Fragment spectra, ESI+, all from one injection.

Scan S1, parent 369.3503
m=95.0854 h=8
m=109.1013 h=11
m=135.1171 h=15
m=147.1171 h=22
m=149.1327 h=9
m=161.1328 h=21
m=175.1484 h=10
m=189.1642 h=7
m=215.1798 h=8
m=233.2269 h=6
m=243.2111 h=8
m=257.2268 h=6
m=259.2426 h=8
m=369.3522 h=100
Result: Fragments: 161.1328 C12H17+, 147.1171 C11H15+. Composition C27H45+; not identified further. Class: Steroids and steroid derivatives. Confidence 1.00. It comes off at 1696 s.

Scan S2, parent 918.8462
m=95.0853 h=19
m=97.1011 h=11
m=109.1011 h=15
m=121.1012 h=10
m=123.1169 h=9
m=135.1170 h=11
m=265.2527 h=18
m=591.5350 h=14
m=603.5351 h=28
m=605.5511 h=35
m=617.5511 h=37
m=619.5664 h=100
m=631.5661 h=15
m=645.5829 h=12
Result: Fragments: 619.5664 C40H75O4+, 617.5511 C40H73O4+, 605.5511 C39H73O4+, 603.5351 C39H71O4+. triacylglycerol; TG 55:2; C58H108O6; [M+NH4]+. Only the total of carbons and double bonds is known. It comes off at 1733 s.

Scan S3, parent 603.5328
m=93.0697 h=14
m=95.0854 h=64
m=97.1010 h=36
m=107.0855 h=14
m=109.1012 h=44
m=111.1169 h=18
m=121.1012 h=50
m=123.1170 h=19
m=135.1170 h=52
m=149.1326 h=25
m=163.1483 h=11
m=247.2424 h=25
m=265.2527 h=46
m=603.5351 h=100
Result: Fragment formulas: 265.2527 C18H33O+, 135.1170 C10H15+, 121.1012 C9H13+, 95.0854 C7H11+. Composition C39H71O4+; not identified further. Class: Glycerolipids. Confidence 1.00. It comes off at 1685 s.

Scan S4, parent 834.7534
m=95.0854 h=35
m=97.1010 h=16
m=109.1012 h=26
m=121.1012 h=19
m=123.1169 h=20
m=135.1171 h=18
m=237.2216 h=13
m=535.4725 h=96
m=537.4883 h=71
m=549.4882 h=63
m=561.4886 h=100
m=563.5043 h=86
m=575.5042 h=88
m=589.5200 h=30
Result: Lipid: TG 49:2 (C52H96O6, [M+NH4]+). It comes off at 1643 s.

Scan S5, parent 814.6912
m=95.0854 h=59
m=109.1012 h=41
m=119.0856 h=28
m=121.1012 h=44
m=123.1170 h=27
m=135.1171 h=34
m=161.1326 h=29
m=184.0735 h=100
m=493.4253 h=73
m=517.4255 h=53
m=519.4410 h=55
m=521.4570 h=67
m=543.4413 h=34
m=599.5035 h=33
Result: triacylglycerol; TG 48:5; C51H88O6; [M+NH4]+. It comes off at 1549 s.

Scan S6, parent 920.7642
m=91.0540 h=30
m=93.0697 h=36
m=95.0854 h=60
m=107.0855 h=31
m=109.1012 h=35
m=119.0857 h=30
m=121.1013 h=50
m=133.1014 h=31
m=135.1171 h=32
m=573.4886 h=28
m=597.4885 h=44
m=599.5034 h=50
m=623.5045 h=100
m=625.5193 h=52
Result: triacylglycerol; TG 56:8; C59H98O6; [M+NH4]+. It comes off at 1590 s.

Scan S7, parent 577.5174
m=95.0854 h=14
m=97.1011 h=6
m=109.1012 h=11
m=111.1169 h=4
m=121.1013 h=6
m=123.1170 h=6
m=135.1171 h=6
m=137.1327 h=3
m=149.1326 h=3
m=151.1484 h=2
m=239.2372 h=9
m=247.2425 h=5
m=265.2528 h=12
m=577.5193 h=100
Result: Fragments: 265.2528 C18H33O+, 239.2372 C16H31O+, 135.1171 C10H15+, 109.1012 C8H13+, 97.1011 C7H13+, 95.0854 C7H11+. Composition C37H69O4+; not identified further. Class: Glycerolipids. Confidence 1.00. It comes off at 1720 s.

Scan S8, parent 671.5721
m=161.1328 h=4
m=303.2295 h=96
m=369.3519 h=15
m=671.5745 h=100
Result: Level 3: C45H76O2 | [M+Na]+ | CE 18:2 or isomer. It comes off at 1702 s.

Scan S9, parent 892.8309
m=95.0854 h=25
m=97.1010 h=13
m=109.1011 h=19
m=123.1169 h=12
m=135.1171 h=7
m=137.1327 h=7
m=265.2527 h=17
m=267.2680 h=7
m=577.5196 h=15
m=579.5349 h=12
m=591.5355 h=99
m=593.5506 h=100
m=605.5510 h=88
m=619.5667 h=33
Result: [M+NH4]+ of TG 53:1, C56H106O6 (rule-based lipid annotation). It comes off at 1731 s.

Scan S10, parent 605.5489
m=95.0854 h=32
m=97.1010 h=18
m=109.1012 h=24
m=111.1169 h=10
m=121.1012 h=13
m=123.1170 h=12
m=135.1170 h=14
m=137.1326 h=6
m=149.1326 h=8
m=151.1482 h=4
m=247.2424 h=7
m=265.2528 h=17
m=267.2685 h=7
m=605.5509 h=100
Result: Composition C39H73O4+; not identified further. Class: Glycerolipids. Confidence 1.00. It comes off at 1717 s.

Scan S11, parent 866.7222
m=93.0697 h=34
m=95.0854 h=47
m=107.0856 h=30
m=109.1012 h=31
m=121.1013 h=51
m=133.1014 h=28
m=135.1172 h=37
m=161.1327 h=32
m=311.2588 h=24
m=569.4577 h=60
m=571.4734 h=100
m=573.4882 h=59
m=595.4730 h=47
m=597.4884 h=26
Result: Level 3: TG 52:7 | C55H92O6 | [M+NH4]+. It comes off at 1556 s.

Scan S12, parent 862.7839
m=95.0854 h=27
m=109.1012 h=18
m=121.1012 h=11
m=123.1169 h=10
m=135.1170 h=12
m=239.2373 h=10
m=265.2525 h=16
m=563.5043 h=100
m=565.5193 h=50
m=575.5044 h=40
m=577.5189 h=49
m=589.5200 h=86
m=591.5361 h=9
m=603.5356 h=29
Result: triacylglycerol; TG 51:2; C54H100O6; [M+NH4]+. Sum composition; the individual chains are not resolved. It comes off at 1679 s.

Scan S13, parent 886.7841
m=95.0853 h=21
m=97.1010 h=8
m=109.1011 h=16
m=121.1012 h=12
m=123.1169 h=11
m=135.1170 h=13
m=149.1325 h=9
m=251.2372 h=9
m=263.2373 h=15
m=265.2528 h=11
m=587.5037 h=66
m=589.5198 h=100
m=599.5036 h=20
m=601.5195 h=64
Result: Level 3: TG 53:4 | C56H100O6 | [M+NH4]+. It comes off at 1645 s.

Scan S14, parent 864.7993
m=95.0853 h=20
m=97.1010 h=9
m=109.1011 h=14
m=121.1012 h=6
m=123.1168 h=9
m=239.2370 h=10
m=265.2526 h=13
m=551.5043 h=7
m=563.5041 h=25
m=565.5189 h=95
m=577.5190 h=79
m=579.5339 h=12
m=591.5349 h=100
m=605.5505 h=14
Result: Level 3: TG 51:1 | C54H102O6 | [M+NH4]+. It comes off at 1705 s.

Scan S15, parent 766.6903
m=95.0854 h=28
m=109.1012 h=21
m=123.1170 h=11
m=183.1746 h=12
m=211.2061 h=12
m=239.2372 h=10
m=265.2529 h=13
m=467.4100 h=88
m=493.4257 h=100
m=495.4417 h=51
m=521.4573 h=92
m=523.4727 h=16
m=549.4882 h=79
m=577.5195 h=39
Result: Fragment formulas: 549.4882 C35H65O4+, 521.4573 C33H61O4+, 493.4257 C31H57O4+, 467.4100 C29H55O4+. Level 3: TG 44:1 | C47H88O6 | [M+NH4]+. It comes off at 1591 s.

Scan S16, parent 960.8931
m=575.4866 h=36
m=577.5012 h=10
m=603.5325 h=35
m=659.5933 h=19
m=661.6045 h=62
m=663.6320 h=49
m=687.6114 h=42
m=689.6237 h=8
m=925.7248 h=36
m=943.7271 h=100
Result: Level 3: TG 58:2 | C61H114O6 | [M+NH4]+. It comes off at 1809 s.

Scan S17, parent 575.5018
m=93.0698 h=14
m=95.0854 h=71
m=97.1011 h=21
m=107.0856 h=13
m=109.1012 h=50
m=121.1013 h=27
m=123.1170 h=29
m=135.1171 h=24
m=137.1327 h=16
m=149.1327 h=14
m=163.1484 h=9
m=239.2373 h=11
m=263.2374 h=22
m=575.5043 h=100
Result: Fragment formulas: 123.1170 C9H15+, 109.1012 C8H13+, 95.0854 C7H11+. Composition C37H67O4+; not identified further. Class: Glycerolipids. Confidence 0.99. It comes off at 1659 s.

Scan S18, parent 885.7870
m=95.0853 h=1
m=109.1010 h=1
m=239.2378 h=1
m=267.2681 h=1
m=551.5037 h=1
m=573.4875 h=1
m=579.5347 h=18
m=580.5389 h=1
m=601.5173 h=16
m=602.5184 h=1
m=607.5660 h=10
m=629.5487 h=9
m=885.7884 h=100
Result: Fragment formulas: 629.5487 C39H74NaO4+, 601.5173 C37H70NaO4+, 267.2681 C18H35O+. Likely formula C55H106O6 ([M+Na]+, ion C55H106NaO6+). Class: Glycerolipids. Confidence 0.99. It comes off at 1757 s.

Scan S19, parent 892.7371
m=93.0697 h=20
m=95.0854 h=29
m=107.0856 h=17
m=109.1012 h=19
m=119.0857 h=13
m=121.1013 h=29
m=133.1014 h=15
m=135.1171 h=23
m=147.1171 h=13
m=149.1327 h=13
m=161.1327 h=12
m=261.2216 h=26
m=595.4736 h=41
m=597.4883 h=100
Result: triacylglycerol; TG 54:8; C57H94O6; [M+NH4]+. It comes off at 1556 s.

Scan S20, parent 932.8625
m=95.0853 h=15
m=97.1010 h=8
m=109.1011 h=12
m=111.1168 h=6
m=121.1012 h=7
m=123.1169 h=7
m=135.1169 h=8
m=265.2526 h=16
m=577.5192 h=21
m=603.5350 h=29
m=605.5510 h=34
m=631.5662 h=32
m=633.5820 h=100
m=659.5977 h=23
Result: [M+NH4]+ of TG 56:2, C59H110O6 (rule-based lipid annotation). It comes off at 1749 s.

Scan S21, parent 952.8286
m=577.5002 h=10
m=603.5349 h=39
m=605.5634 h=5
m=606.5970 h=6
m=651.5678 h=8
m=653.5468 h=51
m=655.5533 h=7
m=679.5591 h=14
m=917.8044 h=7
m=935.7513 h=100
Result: Assigned ions: 603.5349 C39H71O4+, 577.5002 C40H65O2+. Level 3: TG 58:6 | C61H106O6 | [M+NH4]+. It comes off at 1673 s.

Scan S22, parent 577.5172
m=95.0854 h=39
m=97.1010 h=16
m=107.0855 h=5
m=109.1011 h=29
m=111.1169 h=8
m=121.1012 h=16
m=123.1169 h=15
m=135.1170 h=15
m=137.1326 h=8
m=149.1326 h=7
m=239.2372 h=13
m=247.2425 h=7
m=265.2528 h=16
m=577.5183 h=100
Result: Fragment formulas: 265.2528 C18H33O+, 109.1011 C8H13+, 97.1010 C7H13+, 95.0854 C7H11+. Composition C37H69O4+; not identified further. Class: Glycerolipids. Confidence 1.00. It comes off at 1661 s.

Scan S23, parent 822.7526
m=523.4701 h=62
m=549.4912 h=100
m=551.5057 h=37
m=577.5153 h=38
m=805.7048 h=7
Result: [M+NH4]+ of TG 48:1, C51H96O6 (rule-based lipid annotation). It comes off at 1664 s.

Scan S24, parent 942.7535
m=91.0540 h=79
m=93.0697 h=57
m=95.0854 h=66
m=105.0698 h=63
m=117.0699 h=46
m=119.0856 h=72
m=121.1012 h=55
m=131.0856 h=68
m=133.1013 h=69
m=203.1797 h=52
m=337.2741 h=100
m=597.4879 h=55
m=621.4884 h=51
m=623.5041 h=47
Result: [M+NH4]+ of TG 58:11, C61H96O6 (rule-based lipid annotation). It comes off at 1562 s.

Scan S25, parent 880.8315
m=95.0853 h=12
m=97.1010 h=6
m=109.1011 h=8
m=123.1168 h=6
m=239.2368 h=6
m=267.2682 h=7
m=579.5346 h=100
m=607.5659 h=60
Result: Fragment formulas: 607.5659 C39H75O4+, 579.5346 C37H71O4+. triacylglycerol; TG 52:0; C55H106O6; [M+NH4]+. It comes off at 1751 s.

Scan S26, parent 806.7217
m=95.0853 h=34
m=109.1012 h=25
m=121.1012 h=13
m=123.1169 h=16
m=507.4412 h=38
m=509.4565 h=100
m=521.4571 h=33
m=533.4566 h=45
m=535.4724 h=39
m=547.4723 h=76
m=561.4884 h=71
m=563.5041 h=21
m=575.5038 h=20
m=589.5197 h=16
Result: Level 3: TG 47:2 | C50H92O6 | [M+NH4]+. Only the total of carbons and double bonds is known. It comes off at 1615 s.

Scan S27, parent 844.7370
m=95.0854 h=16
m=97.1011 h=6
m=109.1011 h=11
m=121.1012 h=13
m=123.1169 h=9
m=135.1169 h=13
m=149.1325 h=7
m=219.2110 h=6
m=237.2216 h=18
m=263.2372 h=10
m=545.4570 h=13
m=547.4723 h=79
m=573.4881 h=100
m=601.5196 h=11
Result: Fragments: 573.4881 C37H65O4+, 547.4723 C35H63O4+, 237.2216 C16H29O+. Level 3: TG 50:4 | C53H94O6 | [M+NH4]+. It comes off at 1598 s.

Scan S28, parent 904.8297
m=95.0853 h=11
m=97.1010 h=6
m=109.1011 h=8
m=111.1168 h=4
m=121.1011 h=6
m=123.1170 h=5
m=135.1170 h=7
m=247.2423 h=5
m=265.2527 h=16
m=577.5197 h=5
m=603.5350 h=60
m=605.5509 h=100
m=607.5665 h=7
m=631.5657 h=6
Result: Main product ions: 605.5509 C39H73O4+, 603.5350 C39H71O4+, 265.2527 C18H33O+. [M+NH4]+ of TG 54:2, C57H106O6 (rule-based lipid annotation). Only the total of carbons and double bonds is known. It comes off at 1719 s.

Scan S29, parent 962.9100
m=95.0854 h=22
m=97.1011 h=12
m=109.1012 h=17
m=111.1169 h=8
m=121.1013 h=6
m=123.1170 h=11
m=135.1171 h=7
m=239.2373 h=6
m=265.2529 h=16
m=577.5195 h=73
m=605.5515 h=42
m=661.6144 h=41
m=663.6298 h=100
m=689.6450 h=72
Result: Fragment formulas: 689.6450 C45H85O4+, 663.6298 C43H83O4+, 661.6144 C43H81O4+, 605.5515 C39H73O4+, 577.5195 C37H69O4+, 95.0854 C7H11+. triacylglycerol; TG 58:1; C61H116O6; [M+NH4]+. Sum composition; the individual chains are not resolved. It comes off at 1842 s.

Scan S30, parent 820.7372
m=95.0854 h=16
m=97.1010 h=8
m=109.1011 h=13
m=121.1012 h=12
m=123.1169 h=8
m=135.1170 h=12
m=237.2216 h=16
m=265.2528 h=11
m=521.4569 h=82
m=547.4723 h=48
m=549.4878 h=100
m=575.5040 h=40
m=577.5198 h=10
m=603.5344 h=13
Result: [M+NH4]+ of TG 48:2, C51H94O6 (rule-based lipid annotation). It comes off at 1624 s.

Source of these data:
Acquired on: LTQ Velos ETD
Run type: pooled QC
Method: LC-MS/MS lipidomics positive mode
Data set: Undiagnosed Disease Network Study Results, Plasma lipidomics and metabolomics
